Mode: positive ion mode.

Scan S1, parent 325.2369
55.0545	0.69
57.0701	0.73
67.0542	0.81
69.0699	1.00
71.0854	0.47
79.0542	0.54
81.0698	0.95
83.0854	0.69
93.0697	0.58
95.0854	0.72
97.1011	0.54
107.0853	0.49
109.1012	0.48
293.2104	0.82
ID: Formula only (level 4): C19H32O4, [M+H]+. Retention time: 10 s.
Annotated peaks: 293.2104 = C18H29O3+ | 109.1012 = C8H13+ | 107.0853 = C8H11+ | 97.1011 = C7H13+ | 95.0854 = C7H11+ | 93.0697 = C7H9+ | 83.0854 = C6H11+ | 81.0698 = C6H9+ | 79.0542 = C6H7+ | 71.0854 = C5H11+ | 69.0699 = C5H9+ | 67.0542 = C5H7+ | 57.0701 = C4H9+ | 55.0545 = C4H7+

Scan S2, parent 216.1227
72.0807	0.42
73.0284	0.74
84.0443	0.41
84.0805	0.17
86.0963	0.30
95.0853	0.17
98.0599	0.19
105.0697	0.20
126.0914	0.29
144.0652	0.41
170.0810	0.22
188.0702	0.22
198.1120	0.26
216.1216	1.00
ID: Composition C10H18NO4+; not identified further. Retention time: 11 s.
Annotated peaks: 216.1216 = C10H18NO4+ (precursor) | 198.1120 = C10H16NO3+ | 170.0810 = C8H12NO3+ | 144.0652 = C6H10NO3+ | 126.0914 = C7H12NO+ | 105.0697 = C8H9+ | 98.0599 = C5H8NO+ | 95.0853 = C7H11+ | 86.0963 = C5H12N+ | 84.0805 = C5H10N+ | 84.0443 = C4H6NO+ | 73.0284 = C3H5O2+ | 72.0807 = C4H10N+

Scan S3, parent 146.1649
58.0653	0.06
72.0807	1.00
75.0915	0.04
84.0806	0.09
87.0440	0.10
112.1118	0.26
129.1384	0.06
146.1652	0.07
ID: Neutral formula C7H19N3 ([M+H]+); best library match spermidine, SMILES NCCCCNCCCN. Class: Organic nitrogen compounds > Organonitrogen compounds. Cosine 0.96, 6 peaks. Retention time: 15 s.
Annotated peaks: 146.1652 = C7H20N3+ (precursor) | 129.1384 = C7H17N2+ | 75.0915 = C3H11N2+ | 72.0807 = C4H10N+ (piece *CCCCN) | 58.0653 = C3H8N+

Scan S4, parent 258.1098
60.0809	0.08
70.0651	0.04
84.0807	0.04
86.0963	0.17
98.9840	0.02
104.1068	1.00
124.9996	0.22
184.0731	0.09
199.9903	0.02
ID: Unknown. Retention time: 17 s.

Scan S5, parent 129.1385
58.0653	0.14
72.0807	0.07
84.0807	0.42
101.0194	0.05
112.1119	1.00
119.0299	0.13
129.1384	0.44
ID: Likely formula C7H16N2 ([M+H]+, ion C7H17N2+). Class: Organonitrogen compounds. Retention time: 18 s.
Possible structures for C7H16N2 [M+H]+ (probability): 3-pyrrolidin-1-ylpropan-1-amine, NCCCN1CCCC1 (0.23) | something else (0.77)
Annotated peaks: 129.1384 = C7H17N2+ (precursor) | 112.1119 = C7H14N+ | 84.0807 = C5H10N+ | 72.0807 = C4H10N+ | 58.0653 = C3H8N+

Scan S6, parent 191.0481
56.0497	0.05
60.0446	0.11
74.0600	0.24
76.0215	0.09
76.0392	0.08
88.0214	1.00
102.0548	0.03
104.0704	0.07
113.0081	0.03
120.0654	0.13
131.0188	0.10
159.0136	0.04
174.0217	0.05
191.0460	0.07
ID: Likely formula C6H10N2O3S ([M+H]+, ion C6H11N2O3S+). Class: Carboxylic acids and derivatives. Retention time: 20 s.
Possible structures for C6H10N2O3S [M+H]+ (probability): 2-[[(4R)-1,3-thiazolidine-4-carbonyl]amino]acetic acid, O=C(O)CNC(=O)C1CSCN1 (in silico) (0.22) | something else (0.78)
Annotated peaks: 191.0460 = C6H11N2O3S+ (precursor) | 174.0217 = C6H8NO3S+ | 120.0654 = C4H10NO3+ | 104.0704 = C4H10NO2+ | 88.0214 = C3H6NS+ | 76.0392 = C2H6NO2+ | 76.0215 = C2H6NS+ | 74.0600 = C3H8NO+ | 60.0446 = C2H6NO+ | 56.0497 = C3H6N+

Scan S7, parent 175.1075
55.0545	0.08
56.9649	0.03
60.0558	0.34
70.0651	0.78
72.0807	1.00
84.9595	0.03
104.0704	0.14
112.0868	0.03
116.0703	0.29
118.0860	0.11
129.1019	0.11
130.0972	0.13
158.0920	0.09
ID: Likely formula C7H14N2O3 ([M+H]+, ion C7H15N2O3+). Class: Carboxylic acids and derivatives. Retention time: 26 s.
Possible structures for C7H14N2O3 [M+H]+ (probability): Gly-Val, CC(C)C(NC(=O)CN)C(=O)O (0.50) | something else (0.50)
Annotated peaks: 129.1019 = C6H13N2O+ | 118.0860 = C5H12NO2+ | 116.0703 = C5H10NO2+ | 104.0704 = C4H10NO2+ | 72.0807 = C4H10N+ | 70.0651 = C4H8N+ | 55.0545 = C4H7+

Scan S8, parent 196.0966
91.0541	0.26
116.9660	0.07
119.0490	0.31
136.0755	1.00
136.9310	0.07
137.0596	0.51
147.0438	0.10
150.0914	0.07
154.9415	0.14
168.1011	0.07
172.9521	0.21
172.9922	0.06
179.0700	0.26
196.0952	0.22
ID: Level 3: C10H13NO3 | [M+H]+ | Tyrosine methyl ester or isomer | COC(=O)C(N)Cc1ccc(O)cc1. Class: Carboxylic acids and derivatives. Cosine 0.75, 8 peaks. Retention time: 29 s.
Annotated peaks: 196.0952 = C10H14NO3+ (precursor) | 179.0700 = C10H11O3+ | 147.0438 = C9H7O2+ | 137.0596 = C8H9O2+ | 136.0755 = C8H10NO+ | 119.0490 = C8H7O+ | 91.0541 = C7H7+

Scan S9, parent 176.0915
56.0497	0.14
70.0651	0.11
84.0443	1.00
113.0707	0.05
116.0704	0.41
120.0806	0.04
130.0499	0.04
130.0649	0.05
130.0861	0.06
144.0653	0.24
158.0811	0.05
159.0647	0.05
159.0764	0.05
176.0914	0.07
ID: Level 3: related to the [M+H]+ ion of Amino adipic acid dimethyl ester, COC(=O)CCCC(N)C(=O)OC, with -CH2 (-14.0157 Da). Formula C7H13NO4, [M+H]+. Probably one CH2 fewer (demethylated form or lower homolog); the site is not known. The formula is firmer than the structure. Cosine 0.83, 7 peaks. Retention time: 31 s.
Annotated peaks: 176.0914 = C7H14NO4+ (precursor) | 159.0647 = C7H11O4+ | 158.0811 = C7H12NO3+ | 144.0653 = C6H10NO3+ | 130.0861 = C6H12NO2+ | 116.0704 = C5H10NO2+ | 84.0443 = C4H6NO+ | 70.0651 = C4H8N+ | 56.0497 = C3H6N+

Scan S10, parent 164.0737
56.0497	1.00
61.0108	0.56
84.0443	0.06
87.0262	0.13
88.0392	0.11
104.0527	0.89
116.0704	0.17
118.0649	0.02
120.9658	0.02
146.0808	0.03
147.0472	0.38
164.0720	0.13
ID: Neutral formula C6H13NO2S ([M+H]+); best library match Methionine methyl ester, SMILES COC(=O)C(N)CCSC. Belongs to Organic acids and derivatives / Carboxylic acids and derivatives. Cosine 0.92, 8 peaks. Retention time: 31 s.
Annotated peaks: 164.0720 = C6H14NO2S+ (precursor) | 147.0472 = C6H11O2S+ | 116.0704 = C5H10NO2+ | 104.0527 = C4H10NS+ | 88.0392 = C3H6NO2+ | 87.0262 = C4H7S+ | 84.0443 = C4H6NO+ | 61.0108 = C2H5S+ | 56.0497 = C3H6N+

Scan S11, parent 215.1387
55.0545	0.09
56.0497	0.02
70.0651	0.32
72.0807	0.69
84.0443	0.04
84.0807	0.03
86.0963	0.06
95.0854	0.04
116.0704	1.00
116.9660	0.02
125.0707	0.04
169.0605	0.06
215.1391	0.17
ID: Neutral formula C10H18N2O3 ([M+H]+); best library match Valylproline, SMILES C1CCN(C(=O)C(N)C(C)C)C1C(=O)O. (Organic acids and derivatives > Carboxylic acids and derivatives). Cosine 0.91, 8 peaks. Retention time: 47 s.
Annotated peaks: 215.1391 = C10H19N2O3+ (precursor) | 125.0707 = C6H9N2O+ | 116.0704 = C5H10NO2+ (piece *N1CCCC1C(=O)O) | 86.0963 = C5H12N+ | 84.0807 = C5H10N+ | 84.0443 = C4H6NO+ | 72.0807 = C4H10N+ valine immonium | 70.0651 = C4H8N+ pyrrolinium (proline/pyrrolidine immonium) | 55.0545 = C4H7+

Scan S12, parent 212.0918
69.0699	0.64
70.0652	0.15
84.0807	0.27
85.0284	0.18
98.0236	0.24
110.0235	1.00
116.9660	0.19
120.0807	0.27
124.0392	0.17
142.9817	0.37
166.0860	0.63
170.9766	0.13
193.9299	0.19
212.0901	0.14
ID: Likely formula C10H13NO4 ([M+H]+, ion C10H14NO4+). Retention time: 50 s.
Possible structures for C10H13NO4 [M+H]+ (probability): 6-Maleimidocaproic acid, O=C(O)CCCCCN1C(=O)C=CC1=O (0.39) | 2-(2,5-dioxopyrrol-1-yl)-4-methylpentanoic acid, CC(C)CC(C(=O)O)N1C(=O)C=CC1=O (0.09) | 2-(2,5-dioxopyrrol-1-yl)-3-methylpentanoic acid, CCC(C)C(C(=O)O)N1C(=O)C=CC1=O (0.04) | 2-(2,5-dioxopyrrol-1-yl)hexanoic acid, CCCCC(C(=O)O)N1C(=O)C=CC1=O (0.03) | something else (0.45)
Annotated peaks: 212.0901 = C10H14NO4+ (precursor) | 166.0860 = C9H12NO2+ | 124.0392 = C6H6NO2+ | 120.0807 = C8H10N+ | 110.0235 = C5H4NO2+ | 98.0236 = C4H4NO2+ | 85.0284 = C4H5O2+ | 84.0807 = C5H10N+ | 70.0652 = C4H8N+ | 69.0699 = C5H9+

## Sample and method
Sample origin: Mus musculus
MS platform: Q Exactive
Study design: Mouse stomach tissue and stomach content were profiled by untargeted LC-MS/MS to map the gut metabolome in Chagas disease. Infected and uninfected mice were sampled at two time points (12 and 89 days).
Health: Chagas disease (infected)
Material: stomach tissue
Method: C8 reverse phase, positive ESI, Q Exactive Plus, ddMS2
Time: 89 days
Stomach position: right
Study: Mice GIMap Stomach Positive
Repository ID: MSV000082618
